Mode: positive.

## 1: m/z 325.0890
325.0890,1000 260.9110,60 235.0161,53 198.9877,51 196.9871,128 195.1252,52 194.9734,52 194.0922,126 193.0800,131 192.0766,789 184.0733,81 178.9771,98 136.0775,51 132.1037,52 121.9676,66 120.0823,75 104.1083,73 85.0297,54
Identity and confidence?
The ion is C13H18NaO8+. Another ion of the same compound would help confirm this. Estimated probability 0.96. Retention 0.6 min.
Peak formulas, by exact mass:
  184.0733 C9H12O4+•
  325.0890 precursor

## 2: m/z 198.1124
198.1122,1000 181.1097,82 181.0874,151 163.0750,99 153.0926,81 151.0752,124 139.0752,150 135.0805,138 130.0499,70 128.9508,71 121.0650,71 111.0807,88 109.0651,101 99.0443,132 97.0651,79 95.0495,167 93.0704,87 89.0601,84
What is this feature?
The ion is C10H16NO3+. Estimated probability 1.00. Retention 0.6 min.
Peak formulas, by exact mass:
  89.0601 C4H9O2+
  93.0704 C7H9+
  95.0495 C6H7O+
  97.0651 C6H9O+
  99.0443 C5H7O2+ loss of C5H9NO
  109.0651 C7H9O+ loss of C3H7NO2
  111.0807 C7H11O+ loss of C3H5NO2
  121.0650 C8H9O+ loss of C2H7NO2
  135.0805 C9H11O+ loss of CH5NO2
  139.0752 C8H11O2+ loss of C2H5NO
  151.0752 C9H11O2+ loss of CH5NO
  163.0750 C10H11O2+ loss of H2O + NH3
  181.1097 C10H15NO2+•
  198.1122 precursor

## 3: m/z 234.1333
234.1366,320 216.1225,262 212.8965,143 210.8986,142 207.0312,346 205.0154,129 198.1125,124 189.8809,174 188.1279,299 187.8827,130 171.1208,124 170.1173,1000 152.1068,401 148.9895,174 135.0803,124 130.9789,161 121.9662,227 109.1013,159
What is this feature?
Likely formula C10H19NO5 ([M+H]+, ion C10H20NO5+). Estimated probability 1.00. Retention 0.7 min.
Peak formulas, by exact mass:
  109.1013 C8H13+
  135.0803 C9H11O+ loss of CH9NO4
  152.1068 C9H14NO+ loss of CH6O4
  170.1173 C9H16NO2+ loss of CH2O2 + H2O
  188.1279 C9H18NO3+ loss of CH2O2
  198.1125 C10H16NO3+ loss of 2 H2O
  216.1225 C10H18NO4+ loss of H2O
  234.1366 precursor

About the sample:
Listed for the study as a whole: Homo sapiens, environmental samples
Instrument: Orbitrap (Q-Exactive)
Preparation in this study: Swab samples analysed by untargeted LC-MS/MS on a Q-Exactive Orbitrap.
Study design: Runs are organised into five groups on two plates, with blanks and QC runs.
Sample metadata: material: swab
